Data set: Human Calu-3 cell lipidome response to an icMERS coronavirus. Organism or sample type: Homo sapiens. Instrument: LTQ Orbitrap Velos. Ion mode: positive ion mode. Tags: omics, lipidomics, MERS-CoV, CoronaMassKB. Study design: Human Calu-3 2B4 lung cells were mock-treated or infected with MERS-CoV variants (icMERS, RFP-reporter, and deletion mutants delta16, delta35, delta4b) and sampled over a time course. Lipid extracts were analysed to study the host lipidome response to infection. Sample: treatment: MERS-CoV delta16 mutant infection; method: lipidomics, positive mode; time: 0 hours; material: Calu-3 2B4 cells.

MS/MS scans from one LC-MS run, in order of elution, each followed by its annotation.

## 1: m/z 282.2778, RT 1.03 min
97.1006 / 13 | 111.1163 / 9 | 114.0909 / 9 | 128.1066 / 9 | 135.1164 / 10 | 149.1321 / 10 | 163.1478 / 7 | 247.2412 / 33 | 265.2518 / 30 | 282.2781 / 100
C18H35NO, seen as [M+H]+: FA 18:1 amide. The chain is known only by its carbons and double bonds.
Peak assignments: m/z 97.1006 C7H13+ | m/z 111.1163 C8H15+ | m/z 114.0909 C6H12NO+ | m/z 128.1066 C7H14NO+ | m/z 135.1164 C10H15+ | m/z 149.1321 C11H17+ | m/z 247.2412 C18H31+ loss of H2O + NH3 | m/z 265.2518 C18H33O+ loss of NH3 | m/z 282.2781 precursor

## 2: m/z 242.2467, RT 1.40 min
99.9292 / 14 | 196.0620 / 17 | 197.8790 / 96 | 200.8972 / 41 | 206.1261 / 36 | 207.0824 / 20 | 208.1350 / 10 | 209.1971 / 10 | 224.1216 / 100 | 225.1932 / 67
No annotation.

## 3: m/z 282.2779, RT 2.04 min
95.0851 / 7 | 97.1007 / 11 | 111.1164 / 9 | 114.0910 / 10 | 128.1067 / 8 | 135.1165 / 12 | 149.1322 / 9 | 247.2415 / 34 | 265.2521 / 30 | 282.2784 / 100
Lipid FA 18:1 amide (C18H35NO, [M+H]+), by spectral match. The chain is known only by its carbons and double bonds.
Peak assignments: m/z 95.0851 C7H11+ | m/z 97.1007 C7H13+ | m/z 111.1164 C8H15+ | m/z 114.0910 C6H12NO+ | m/z 128.1067 C7H14NO+ | m/z 135.1165 C10H15+ | m/z 149.1322 C11H17+ | m/z 247.2415 C18H31+ loss of H2O + NH3 | m/z 265.2521 C18H33O+ loss of NH3 | m/z 282.2784 precursor

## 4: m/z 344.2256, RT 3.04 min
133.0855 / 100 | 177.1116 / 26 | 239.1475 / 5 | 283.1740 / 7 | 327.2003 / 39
heptaethylene glycol, OCCOCCOCCOCCOCCOCCOCCO; C14H30O8, [M+NH4]+. No standard was run.
Structure candidates for C14H30O8 [M+NH4]+, most likely first: heptaethylene glycol, OCCOCCOCCOCCOCCOCCOCCO, p=99% | something else, p=1%
Peak assignments: m/z 133.0855 C6H13O3+ (piece *CCOCCOCCO) | m/z 177.1116 C8H17O4+ (piece *CCOCCOCCOCCO) | m/z 239.1475 C10H23O6+ (piece *OCCOCCOCCOCCOCCO) | m/z 283.1740 C12H27O7+ (piece *OCCOCCOCCOCCOCCOCCO) | m/z 327.2003 C14H31O8+ loss of NH3

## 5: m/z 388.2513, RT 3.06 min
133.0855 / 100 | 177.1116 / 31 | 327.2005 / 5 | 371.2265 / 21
Octaethylene glycol, OCCOCCOCCOCCOCCOCCOCCOCCO; C16H34O9, [M+NH4]+. No standard was run.
Structure candidates for C16H34O9 [M+NH4]+, most likely first: Octaethylene glycol, OCCOCCOCCOCCOCCOCCOCCOCCO, p=92% | something else, p=8%
Peak assignments: m/z 133.0855 C6H13O3+ (piece *CCOCCOCCO) | m/z 177.1116 C8H17O4+ (piece *CCOCCOCCOCCO) | m/z 327.2005 C14H31O8+ (piece *OCCOCCOCCOCCOCCOCCOCCO) | m/z 371.2265 C16H35O9+ loss of NH3

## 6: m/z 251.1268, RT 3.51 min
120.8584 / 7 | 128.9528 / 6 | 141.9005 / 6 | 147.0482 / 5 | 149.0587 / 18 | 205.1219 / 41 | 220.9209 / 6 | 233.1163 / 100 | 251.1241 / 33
Ion C14H19O4+, likely [M+H]+ of C14H18O4; structure open.
Structure candidates for C14H18O4 [M+H]+, most likely first: 5-(4-ethoxyphenyl)-3-methyl-5-oxopentanoic acid, CCOc1ccc(C(=O)CC(C)CC(=O)O)cc1, p=22% | 6-(4-ethoxyphenyl)-6-oxohexanoic acid, CCOc1ccc(C(=O)CCCCC(=O)O)cc1, p=17% | something else, p=61%
Peak assignments: m/z 149.0587 C9H9O2+ | m/z 205.1219 C13H17O2+ loss of CH2O2 | m/z 233.1163 C14H17O3+ loss of H2O | m/z 251.1241 precursor

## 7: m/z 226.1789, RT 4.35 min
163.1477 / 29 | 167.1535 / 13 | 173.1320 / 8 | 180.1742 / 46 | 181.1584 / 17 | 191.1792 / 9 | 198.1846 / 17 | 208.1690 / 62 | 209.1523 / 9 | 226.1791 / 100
Ion formula C13H24NO2+; adduct and structure open.
Peak assignments: m/z 163.1477 C12H19+ loss of CH5NO2 | m/z 173.1320 C13H17+ loss of 2 H2O + NH3 | m/z 180.1742 C12H22N+ loss of CH2O2 | m/z 181.1584 C12H21O+ loss of CH3NO | m/z 198.1846 C12H24NO+ loss of CO | m/z 208.1690 C13H22NO+ loss of H2O | m/z 209.1523 C13H21O2+ loss of NH3 | m/z 226.1791 precursor

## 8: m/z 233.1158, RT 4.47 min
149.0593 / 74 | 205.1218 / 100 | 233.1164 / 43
Ion formula C14H17O3+; adduct and structure open.
Peak assignments: m/z 149.0593 C9H9O2+ loss of C5H8O | m/z 205.1218 C13H17O2+ loss of CO | m/z 233.1164 precursor

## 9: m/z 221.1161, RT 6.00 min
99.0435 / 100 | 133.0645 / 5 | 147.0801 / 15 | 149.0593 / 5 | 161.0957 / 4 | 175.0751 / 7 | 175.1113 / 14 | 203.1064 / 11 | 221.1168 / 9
Ion C13H17O3+, likely [M+H]+ of C13H16O3; structure open.
Structure candidates for C13H16O3 [M+H]+, most likely first: 5-(4-ethoxyphenyl)-5-methyloxolan-2-one, CCOc1ccc(C2(C)CCC(=O)O2)cc1, p=10% | 1-(4-ethoxyphenyl)pentane-1,4-dione, CCOc1ccc(C(=O)CCC(C)=O)cc1, p=4% | something else, p=86%
Peak assignments: m/z 99.0435 C5H7O2+ | m/z 133.0645 C9H9O+ loss of C4H8O2 | m/z 147.0801 C10H11O+ loss of C3H6O2 | m/z 149.0593 C9H9O2+ loss of C4H8O | m/z 161.0957 C11H13O+ loss of C2H4O2 | m/z 175.0751 C11H11O2+ loss of C2H6O | m/z 175.1113 C12H15O+ loss of CH2O2 | m/z 203.1064 C13H15O2+ loss of H2O | m/z 221.1168 precursor

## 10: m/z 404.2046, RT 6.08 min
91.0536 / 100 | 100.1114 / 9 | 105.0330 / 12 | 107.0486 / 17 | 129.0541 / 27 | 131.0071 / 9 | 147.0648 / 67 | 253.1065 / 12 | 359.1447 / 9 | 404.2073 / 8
Ion formula C22H30NO6+; adduct and structure open.
Peak assignments: m/z 91.0536 C7H7+ | m/z 105.0330 C7H5O+ | m/z 107.0486 C7H7O+ | m/z 129.0541 C6H9O3+ | m/z 147.0648 C6H11O4+ | m/z 253.1065 C13H17O5+ | m/z 404.2073 precursor

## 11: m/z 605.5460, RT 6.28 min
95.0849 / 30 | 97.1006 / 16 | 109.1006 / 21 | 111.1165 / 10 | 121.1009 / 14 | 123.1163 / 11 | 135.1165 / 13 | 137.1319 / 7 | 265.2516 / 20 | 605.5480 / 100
Ion C39H73O4+, likely [M+H-H2O]+ of C39H74O5; structure open. Likely class: Glycerolipids.
Peak assignments: m/z 95.0849 C7H11+ | m/z 97.1006 C7H13+ | m/z 109.1006 C8H13+ | m/z 111.1165 C8H15+ | m/z 121.1009 C9H13+ | m/z 123.1163 C9H15+ | m/z 135.1165 C10H15+ | m/z 137.1319 C10H17+ | m/z 265.2516 C18H33O+ | m/z 605.5480 precursor

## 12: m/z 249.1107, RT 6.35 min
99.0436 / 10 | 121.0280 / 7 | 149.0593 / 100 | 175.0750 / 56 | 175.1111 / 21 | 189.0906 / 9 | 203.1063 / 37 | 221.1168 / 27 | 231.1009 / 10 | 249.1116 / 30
Ion formula C14H17O4+; adduct and structure open.
Peak assignments: m/z 99.0436 C5H7O2+ | m/z 121.0280 C7H5O2+ | m/z 149.0593 C9H9O2+ | m/z 175.0750 C11H11O2+ loss of C3H6O2 | m/z 175.1111 C12H15O+ loss of C2H2O3 | m/z 189.0906 C12H13O2+ loss of C2H4O2 | m/z 203.1063 C13H15O2+ loss of CH2O2 | m/z 221.1168 C13H17O3+ loss of CO | m/z 231.1009 C14H15O3+ loss of H2O | m/z 249.1116 precursor

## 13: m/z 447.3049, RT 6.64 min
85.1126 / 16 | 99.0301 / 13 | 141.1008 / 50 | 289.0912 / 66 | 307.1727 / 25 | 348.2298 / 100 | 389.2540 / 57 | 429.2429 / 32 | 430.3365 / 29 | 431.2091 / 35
No annotation.

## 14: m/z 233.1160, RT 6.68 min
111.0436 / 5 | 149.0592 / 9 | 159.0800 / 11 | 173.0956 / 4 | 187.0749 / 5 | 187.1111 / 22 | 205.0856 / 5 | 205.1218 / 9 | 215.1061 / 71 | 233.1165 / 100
Ion formula C14H17O3+; adduct and structure open.
Peak assignments: m/z 111.0436 C6H7O2+ | m/z 149.0592 C9H9O2+ loss of C5H8O | m/z 159.0800 C11H11O+ loss of C3H6O2 | m/z 173.0956 C12H13O+ loss of C2H4O2 | m/z 187.0749 C12H11O2+ loss of C2H6O | m/z 187.1111 C13H15O+ loss of CH2O2 | m/z 205.0856 C12H13O3+ loss of C2H4 | m/z 205.1218 C13H17O2+ loss of CO | m/z 215.1061 C14H15O2+ loss of H2O | m/z 233.1165 precursor

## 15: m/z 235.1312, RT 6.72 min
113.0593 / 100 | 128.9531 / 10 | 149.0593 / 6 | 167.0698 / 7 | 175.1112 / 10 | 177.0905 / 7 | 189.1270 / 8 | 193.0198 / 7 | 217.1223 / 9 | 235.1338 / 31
Ion formula C14H19O3+; adduct and structure open.
Peak assignments: m/z 113.0593 C6H9O2+ | m/z 149.0593 C9H9O2+ loss of C5H10O | m/z 167.0698 C9H11O3+ loss of C5H8 | m/z 175.1112 C12H15O+ loss of C2H4O2 | m/z 177.0905 C11H13O2+ loss of C3H6O | m/z 189.1270 C13H17O+ loss of CH2O2 | m/z 217.1223 C14H17O2+ loss of H2O | m/z 235.1338 precursor

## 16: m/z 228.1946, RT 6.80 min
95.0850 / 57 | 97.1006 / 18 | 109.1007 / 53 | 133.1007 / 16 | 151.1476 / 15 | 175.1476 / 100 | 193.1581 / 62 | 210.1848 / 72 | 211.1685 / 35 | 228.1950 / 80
Ion formula C13H26NO2+; adduct and structure open. Likely class: Fatty Acyls.
Peak assignments: m/z 95.0850 C7H11+ | m/z 97.1006 C7H13+ | m/z 109.1007 C8H13+ | m/z 133.1007 C10H13+ loss of C3H13NO2 | m/z 151.1476 C11H19+ loss of C2H7NO2 | m/z 175.1476 C13H19+ loss of 2 H2O + NH3 | m/z 193.1581 C13H21O+ loss of H2O + NH3 | m/z 210.1848 C13H24NO+ loss of H2O | m/z 211.1685 C13H23O2+ loss of NH3 | m/z 228.1950 precursor

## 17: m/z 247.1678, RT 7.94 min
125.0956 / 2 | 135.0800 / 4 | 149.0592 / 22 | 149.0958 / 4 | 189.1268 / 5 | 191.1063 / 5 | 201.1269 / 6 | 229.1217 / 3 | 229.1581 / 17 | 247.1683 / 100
Ion formula C16H23O2+; adduct and structure open.
Peak assignments: m/z 125.0956 C8H13O+ | m/z 135.0800 C9H11O+ | m/z 149.0592 C9H9O2+ loss of C7H14 | m/z 149.0958 C10H13O+ loss of C6H10O | m/z 189.1268 C13H17O+ loss of C3H6O | m/z 191.1063 C12H15O2+ loss of C4H8 | m/z 201.1269 C14H17O+ loss of C2H6O | m/z 229.1581 C16H21O+ loss of H2O | m/z 247.1683 precursor

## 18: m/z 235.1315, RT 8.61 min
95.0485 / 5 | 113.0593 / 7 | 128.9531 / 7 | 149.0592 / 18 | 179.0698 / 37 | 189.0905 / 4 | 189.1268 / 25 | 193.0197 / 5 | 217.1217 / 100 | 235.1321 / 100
Ion C14H19O3+, likely [M+H]+ of C14H18O3; structure open.
Structure candidates for C14H18O3 [M+H]+, most likely first: CCOc1ccc(C2(C(=O)O)CC2(C)C)cc1, p=6% | 3-(4-ethoxyphenyl)-4-methylpent-2-enoic acid, CCOc1ccc(C(=CC(=O)O)C(C)C)cc1, p=4% | something else, p=90%
Peak assignments: m/z 95.0485 C6H7O+ | m/z 113.0593 C6H9O2+ | m/z 149.0592 C9H9O2+ loss of C5H10O | m/z 179.0698 C10H11O3+ loss of C4H8 | m/z 189.0905 C12H13O2+ loss of C2H6O | m/z 189.1268 C13H17O+ loss of CH2O2 | m/z 217.1217 C14H17O2+ loss of H2O | m/z 235.1321 precursor

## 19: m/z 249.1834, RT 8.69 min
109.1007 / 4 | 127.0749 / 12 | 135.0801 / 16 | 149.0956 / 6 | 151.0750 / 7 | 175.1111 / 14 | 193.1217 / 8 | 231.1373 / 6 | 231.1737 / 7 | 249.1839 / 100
Ion formula C16H25O2+; adduct and structure open.
Peak assignments: m/z 109.1007 C8H13+ | m/z 127.0749 C7H11O2+ | m/z 135.0801 C9H11O+ | m/z 149.0956 C10H13O+ | m/z 151.0750 C9H11O2+ loss of C7H14 | m/z 175.1111 C12H15O+ loss of C4H10O | m/z 193.1217 C12H17O2+ loss of C4H8 | m/z 231.1737 C16H23O+ loss of H2O | m/z 249.1839 precursor

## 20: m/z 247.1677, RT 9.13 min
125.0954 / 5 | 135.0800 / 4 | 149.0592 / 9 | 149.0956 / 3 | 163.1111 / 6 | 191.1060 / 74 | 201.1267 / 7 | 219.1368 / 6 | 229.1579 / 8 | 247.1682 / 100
Ion C16H23O2+, likely [M+H]+ of C16H22O2; structure open.
Peak assignments: m/z 125.0954 C8H13O+ | m/z 135.0800 C9H11O+ | m/z 149.0592 C9H9O2+ loss of C7H14 | m/z 149.0956 C10H13O+ loss of C6H10O | m/z 163.1111 C11H15O+ loss of C5H8O | m/z 191.1060 C12H15O2+ loss of C4H8 | m/z 201.1267 C14H17O+ loss of C2H6O | m/z 219.1368 C14H19O2+ loss of C2H4 | m/z 229.1579 C16H21O+ loss of H2O | m/z 247.1682 precursor

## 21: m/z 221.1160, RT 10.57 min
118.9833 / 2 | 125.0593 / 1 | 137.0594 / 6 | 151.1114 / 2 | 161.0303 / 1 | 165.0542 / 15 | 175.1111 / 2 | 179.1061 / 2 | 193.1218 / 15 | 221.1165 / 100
Ion formula C13H17O3+; adduct and structure open.
Peak assignments: m/z 125.0593 C7H9O2+ loss of C6H8O | m/z 137.0594 C8H9O2+ loss of C5H8O | m/z 151.1114 C10H15O+ loss of C3H2O2 | m/z 165.0542 C9H9O3+ loss of C4H8 | m/z 175.1111 C12H15O+ loss of CH2O2 | m/z 179.1061 C11H15O2+ loss of C2H2O | m/z 193.1218 C12H17O2+ loss of CO | m/z 221.1165 precursor

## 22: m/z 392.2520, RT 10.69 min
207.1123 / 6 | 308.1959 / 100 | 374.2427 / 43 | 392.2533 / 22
Ion C21H34N3O4+, likely [M+H]+ of C21H33N3O4; structure open.
Structure candidates for C21H33N3O4 [M+H]+, most likely first: CC(C)(C)C(=O)Nc1cc(NC(=O)C(C)(C)C)c(O)c(NC(=O)C(C)(C)C)c1 (in silico), p=4% | CC(C)CC(=O)Nc1cc(NC(=O)CC(C)C)c(O)c(NC(=O)CC(C)C)c1 (in silico), p=4% | CCCCC(=O)Nc1cc(NC(=O)CCCC)c(O)c(NC(=O)CCCC)c1 (in silico), p=3% | something else, p=89%
Peak assignments: m/z 207.1123 C11H15N2O2+ | m/z 308.1959 C16H26N3O3+ loss of C5H8O | m/z 374.2427 C21H32N3O3+ loss of H2O | m/z 392.2533 precursor

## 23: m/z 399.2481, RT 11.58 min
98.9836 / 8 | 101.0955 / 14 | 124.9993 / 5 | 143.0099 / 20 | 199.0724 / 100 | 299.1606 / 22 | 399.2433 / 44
C18H39O7P, [M+H]+: Tri(butoxyethyl)phosphate or an isomer (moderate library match). O(CCOCCCC)P(=O)(OCCOCCCC)OCCOCCCC.
Peak assignments: m/z 98.9836 H4O4P+ | m/z 101.0955 C6H13O+ | m/z 124.9993 C2H6O4P+ | m/z 143.0099 C2H8O5P+ | m/z 199.0724 C6H16O5P+ | m/z 299.1606 C12H28O6P+

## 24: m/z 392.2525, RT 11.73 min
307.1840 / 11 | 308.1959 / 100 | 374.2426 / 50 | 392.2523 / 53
Ion C21H34N3O4+, likely [M+H]+ of C21H33N3O4; structure open.
Structure candidates for C21H33N3O4 [M+H]+, most likely first: CC(C)(C)C(=O)Nc1cc(NC(=O)C(C)(C)C)c(O)c(NC(=O)C(C)(C)C)c1 (in silico), p=4% | CC(C)CC(=O)Nc1cc(NC(=O)CC(C)C)c(O)c(NC(=O)CC(C)C)c1 (in silico), p=4% | CCCCC(=O)Nc1cc(NC(=O)CCCC)c(O)c(NC(=O)CCCC)c1 (in silico), p=3% | something else, p=89%
Peak assignments: m/z 308.1959 C16H26N3O3+ loss of C5H8O | m/z 374.2426 C21H32N3O3+ loss of H2O | m/z 392.2523 precursor

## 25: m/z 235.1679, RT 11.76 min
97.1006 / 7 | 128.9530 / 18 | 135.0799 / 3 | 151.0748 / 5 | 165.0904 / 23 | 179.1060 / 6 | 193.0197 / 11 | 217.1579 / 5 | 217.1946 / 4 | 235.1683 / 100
Ion C15H23O2+, likely [M+H]+ of C15H22O2; structure open.
Peak assignments: m/z 97.1006 C7H13+ | m/z 135.0799 C9H11O+ | m/z 151.0748 C9H11O2+ loss of C6H12 | m/z 165.0904 C10H13O2+ loss of C5H10 | m/z 179.1060 C11H15O2+ loss of C4H8 | m/z 217.1579 C15H21O+ loss of H2O | m/z 235.1683 precursor

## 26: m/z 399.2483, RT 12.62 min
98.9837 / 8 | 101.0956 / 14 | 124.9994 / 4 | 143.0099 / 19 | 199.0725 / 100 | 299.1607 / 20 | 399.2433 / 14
Level 2: Tri(butoxyethyl)phosphate | C18H39O7P | [M+H]+ | CCCCOCCOP(=O)(OCCOCCCC)OCCOCCCC.
Peak assignments: m/z 98.9837 H4O4P+ | m/z 101.0956 C6H13O+ (piece *CCOCCCC) | m/z 124.9994 C2H6O4P+ | m/z 143.0099 C2H8O5P+ | m/z 199.0725 C6H16O5P+ | m/z 299.1607 C12H28O6P+ (piece *OP(=O)(OCCOCCCC)OCCOCCCC)

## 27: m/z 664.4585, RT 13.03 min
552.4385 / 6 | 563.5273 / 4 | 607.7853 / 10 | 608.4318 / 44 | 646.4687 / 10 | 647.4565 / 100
Not annotated.

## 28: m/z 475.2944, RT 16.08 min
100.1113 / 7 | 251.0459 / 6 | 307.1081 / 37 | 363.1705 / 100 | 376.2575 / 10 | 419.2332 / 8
Ion C28H44O4P+, likely [M+H]+ of C28H43O4P; structure open. Likely class: Organic phosphoric acids and derivatives.
Structure candidates for C28H43O4P [M+H]+, most likely first: bis(2,4-ditert-butylphenyl) hydrogen phosphate, CC(C)(C)c1ccc(OP(=O)(O)Oc2ccc(C(C)(C)C)cc2C(C)(C)C)c(C(C)(C)C)c1, p=35% | something else, p=65%
Peak assignments: m/z 251.0459 C12H12O4P+ | m/z 307.1081 C16H20O4P+ | m/z 363.1705 C20H28O4P+ | m/z 419.2332 C24H36O4P+ loss of C4H8

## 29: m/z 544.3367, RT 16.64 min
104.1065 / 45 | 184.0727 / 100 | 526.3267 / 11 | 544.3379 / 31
Level 3: LPC 20:4 | C28H50NO7P | [M+H]+. Double-bond position and branching are not determined.
Peak assignments: m/z 104.1065 C5H14NO+ | m/z 184.0727 C5H15NO4P+ | m/z 526.3267 C28H49NO6P+ loss of H2O | m/z 544.3379 precursor

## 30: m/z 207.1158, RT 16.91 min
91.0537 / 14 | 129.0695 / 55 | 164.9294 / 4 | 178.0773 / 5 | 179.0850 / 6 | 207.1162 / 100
Ion formula C16H15+; adduct and structure open.
Peak assignments: m/z 91.0537 C7H7+ | m/z 129.0695 C10H9+ loss of C6H6 | m/z 179.0850 C14H11+ loss of C2H4 | m/z 207.1162 precursor

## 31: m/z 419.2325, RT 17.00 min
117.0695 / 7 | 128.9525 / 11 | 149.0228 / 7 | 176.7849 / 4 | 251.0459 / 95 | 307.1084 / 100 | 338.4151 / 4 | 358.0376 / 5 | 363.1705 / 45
Ion C24H36O4P+, likely [M+H]+ of C24H35O4P; structure open. Likely class: Organic phosphoric acids and derivatives.
Structure candidates for C24H35O4P [M+H]+, most likely first: CC(C)(C)c1ccc(OP(=O)(O)Oc2ccccc2C(C)(C)C)c(C(C)(C)C)c1, p=11% | CC(C)(C)c1ccc(OP(=O)(O)Oc2ccc(C(C)(C)C)cc2C(C)(C)C)cc1 (in silico), p=5% | something else, p=84%
Peak assignments: m/z 117.0695 C9H9+ | m/z 251.0459 C12H12O4P+ | m/z 307.1084 C16H20O4P+ | m/z 363.1705 C20H28O4P+ loss of C4H8

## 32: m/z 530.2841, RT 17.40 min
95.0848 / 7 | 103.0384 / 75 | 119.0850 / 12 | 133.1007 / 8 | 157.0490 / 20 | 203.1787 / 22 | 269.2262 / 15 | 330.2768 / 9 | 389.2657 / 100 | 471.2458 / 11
Ion formula C26H45NO8P+; adduct and structure open. Likely class: Glycerophospholipids.
Peak assignments: m/z 95.0848 C7H11+ | m/z 103.0384 C4H7O3+ | m/z 119.0850 C9H11+ | m/z 133.1007 C10H13+ | m/z 157.0490 C7H9O4+ | m/z 203.1787 C15H23+ | m/z 269.2262 C20H29+ | m/z 330.2768 C22H36NO+ | m/z 389.2657 C24H37O4+

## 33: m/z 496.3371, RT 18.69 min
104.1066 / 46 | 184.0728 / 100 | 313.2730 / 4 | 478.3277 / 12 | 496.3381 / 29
Lipid: LPC 16:0 (C24H50NO7P, [M+H]+).
Peak assignments: m/z 104.1066 C5H14NO+ | m/z 184.0728 C5H15NO4P+ | m/z 313.2730 C19H37O3+ | m/z 478.3277 C24H49NO6P+ loss of H2O | m/z 496.3381 precursor

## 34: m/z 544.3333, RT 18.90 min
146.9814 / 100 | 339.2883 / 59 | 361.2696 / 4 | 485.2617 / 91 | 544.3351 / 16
Ion C26H52NNaO7P+, likely [M+Na]+ of C26H52NO7P; structure open.
Peak assignments: m/z 146.9814 C2H5NaO4P+ | m/z 339.2883 C21H39O3+ | m/z 361.2696 C21H38NaO3+ | m/z 485.2617 C23H43NaO7P+ loss of C3H9N | m/z 544.3351 precursor

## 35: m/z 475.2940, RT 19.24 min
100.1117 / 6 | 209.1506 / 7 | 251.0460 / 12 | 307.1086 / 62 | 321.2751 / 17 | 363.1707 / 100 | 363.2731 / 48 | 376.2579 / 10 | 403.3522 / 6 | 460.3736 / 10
Ion C28H44O4P+, likely [M+H]+ of C28H43O4P; structure open. Likely class: Organic phosphoric acids and derivatives.
Structure candidates for C28H43O4P [M+H]+, most likely first: bis(2,4-ditert-butylphenyl) hydrogen phosphate, CC(C)(C)c1ccc(OP(=O)(O)Oc2ccc(C(C)(C)C)cc2C(C)(C)C)c(C(C)(C)C)c1, p=34% | something else, p=66%
Peak assignments: m/z 251.0460 C12H12O4P+ | m/z 307.1086 C16H20O4P+ | m/z 363.1707 C20H28O4P+

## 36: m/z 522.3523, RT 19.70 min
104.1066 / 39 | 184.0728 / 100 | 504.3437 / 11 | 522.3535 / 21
[M+H]+ of LPC 18:1, C26H52NO7P (rule-based lipid annotation). Double-bond position and branching are not determined.
Peak assignments: m/z 104.1066 C5H14NO+ | m/z 184.0728 C5H15NO4P+ | m/z 504.3437 C26H51NO6P+ loss of H2O | m/z 522.3535 precursor

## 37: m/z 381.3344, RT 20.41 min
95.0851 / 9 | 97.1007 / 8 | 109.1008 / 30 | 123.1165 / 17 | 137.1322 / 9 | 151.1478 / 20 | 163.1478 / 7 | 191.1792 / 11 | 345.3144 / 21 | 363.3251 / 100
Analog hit: FA 22:1 | [M+H]+ | delta +42.0106 | +C2H2O. That gives C24H44O3 ([M+H]+). The formula is firmer than the structure.
Peak assignments: m/z 95.0851 C7H11+ | m/z 97.1007 C7H13+ | m/z 109.1008 C8H13+ | m/z 123.1165 C9H15+ | m/z 137.1322 C10H17+ | m/z 151.1478 C11H19+ | m/z 163.1478 C12H19+ | m/z 191.1792 C14H23+ | m/z 345.3144 C24H41O+ loss of 2 H2O | m/z 363.3251 C24H43O2+ loss of H2O

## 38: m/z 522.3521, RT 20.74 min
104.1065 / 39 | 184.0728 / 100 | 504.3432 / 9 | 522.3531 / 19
Level 3: LPC 18:1 | C26H52NO7P | [M+H]+.
Peak assignments: m/z 104.1065 C5H14NO+ | m/z 184.0728 C5H15NO4P+ | m/z 504.3432 C26H51NO6P+ loss of H2O | m/z 522.3531 precursor
